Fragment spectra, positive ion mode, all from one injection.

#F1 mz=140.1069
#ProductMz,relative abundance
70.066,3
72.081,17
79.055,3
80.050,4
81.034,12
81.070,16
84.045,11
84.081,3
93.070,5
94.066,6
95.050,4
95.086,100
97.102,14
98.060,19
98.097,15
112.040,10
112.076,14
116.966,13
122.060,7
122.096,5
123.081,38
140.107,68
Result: Composition C8H14NO+; not identified further. RT = 342 s.
Peak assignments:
  140.107 C8H14NO+ precursor
  123.081 C8H11O+ (NH3 lost)
  122.096 C8H12N+ (H2O lost)
  112.076 C6H10NO+ (C2H4 lost)
  98.097 C6H12N+ (C2H2O lost)
  98.060 C5H8NO+ (C3H6 lost)
  97.102 C7H13+ (HNCO lost)
  95.086 C7H11+ (CH3NO lost)
  95.050 C6H7O+ (C2H7N lost)
  94.066 C6H8N+ (C2H6O lost)
  93.070 C7H9+ (CH5NO lost)
  84.045 C4H6NO+ (C4H8 lost)
  81.070 C6H9+ (C2H5NO lost)
  81.034 C5H5O+ (C3H9N lost)
  72.081 C4H10N+ (C4H4O lost)

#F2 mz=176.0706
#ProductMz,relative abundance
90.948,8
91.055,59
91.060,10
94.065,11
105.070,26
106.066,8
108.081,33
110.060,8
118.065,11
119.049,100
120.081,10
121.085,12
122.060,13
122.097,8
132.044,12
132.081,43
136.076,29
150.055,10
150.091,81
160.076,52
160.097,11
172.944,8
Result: Composition C10H10NO2+; not identified further. RT = 344 s.
Possible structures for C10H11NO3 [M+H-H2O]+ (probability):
  2-Methylhippuric Acid, Cc1ccccc1C(=O)NCC(=O)O: 0.05
  4-Methylhippuric acid, Cc1ccc(C(=O)NCC(=O)O)cc1: 0.04
  Phenylacetylglycine, O=C(O)CNC(=O)Cc1ccccc1: 0.04
  3-Methylhippuric acid, Cc1cccc(C(=O)NCC(=O)O)c1: 0.03
  other: 0.84
Peak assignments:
  150.055 C8H8NO2+ (C2H2 lost)
  132.081 C9H10N+ (CO2 lost)
  132.044 C8H6NO+ (C2H4O lost)
  122.060 C7H8NO+ (C3H2O lost)
  120.081 C8H10N+ (C2O2 lost)
  119.049 C8H7O+ (C2H3NO lost)
  118.065 C8H8N+ (C2H2O2 lost)
  110.060 C6H8NO+ (C4H2O lost)
  106.066 C7H8N+ (C3H2O2 lost)
  105.070 C8H9+ (C2HNO2 lost)
  94.065 C6H8N+ (C4H2O2 lost)
  91.055 C7H7+ (C3H3NO2 lost)

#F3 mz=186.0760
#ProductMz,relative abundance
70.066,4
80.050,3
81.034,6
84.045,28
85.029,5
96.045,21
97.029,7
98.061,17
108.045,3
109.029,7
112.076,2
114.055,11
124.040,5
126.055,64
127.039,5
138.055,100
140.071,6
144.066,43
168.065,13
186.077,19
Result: Composition C8H12NO4+; not identified further. Class: Organooxygen compounds. RT = 344 s.
Peak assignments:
  186.077 C8H12NO4+ precursor
  168.065 C8H10NO3+ (H2O lost)
  144.066 C6H10NO3+ (C2H2O lost)
  140.071 C7H10NO2+ (CH2O2 lost)
  138.055 C7H8NO2+ (CH4O2 lost)
  127.039 C6H7O3+ (C2H5NO lost)
  126.055 C6H8NO2+ (C2H4O2 lost)
  124.040 C6H6NO2+ (C2H6O2 lost)
  114.055 C5H8NO2+ (C3H4O2 lost)
  109.029 C6H5O2+ (C2H7NO2 lost)
  98.061 C5H8NO+ (C3H4O3 lost)
  97.029 C5H5O2+ (C3H7NO2 lost)
  96.045 C5H6NO+ (C3H6O3 lost)
  85.029 C4H5O2+
  84.045 C4H6NO+
  81.034 C5H5O+
  70.066 C4H8N+

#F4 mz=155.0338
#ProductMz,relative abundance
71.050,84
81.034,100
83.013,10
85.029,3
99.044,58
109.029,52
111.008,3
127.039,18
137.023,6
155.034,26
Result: Putatively patulin (C7H6O4, [M+H]+): O=C1C=C2C(=CCOC2O)O1. Class: Pyrans. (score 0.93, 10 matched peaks). RT = 344 s.
Peak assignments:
  155.034 C7H7O4+ precursor
  137.023 C7H5O3+ (H2O lost)
  127.039 C6H7O3+ (CO lost)
  111.008 C5H3O3+ (C2H4O lost)
  109.029 C6H5O2+ (CH2O2 lost)
  99.044 C5H7O2+ (C2O2 lost)
  85.029 C4H5O2+ (C3H2O2 lost)
  83.013 C4H3O2+ (C3H4O2 lost)
  81.034 C5H5O+ (C2H2O3 lost)
  71.050 C4H7O+ (C3O3 lost)

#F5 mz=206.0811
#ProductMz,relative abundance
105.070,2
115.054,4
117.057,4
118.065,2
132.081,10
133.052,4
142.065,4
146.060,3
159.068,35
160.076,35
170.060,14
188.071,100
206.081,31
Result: Ion C11H12NO3+, likely [M+H]+ of C11H11NO3; structure open. RT = 345 s.
Peak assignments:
  206.081 C11H12NO3+ precursor
  188.071 C11H10NO2+ (H2O lost)
  170.060 C11H8NO+ (2 H2O lost)
  160.076 C10H10NO+ (CH2O2 lost)
  159.068 C10H9NO+•
  142.065 C10H8N+ (CH2O2 + H2O lost)
  132.081 C9H10N+ (C2H2O3 lost)

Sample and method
Acquired on: Q Exactive
Medium: YMS
Run type: medium control
Extract: methanol
Dataset: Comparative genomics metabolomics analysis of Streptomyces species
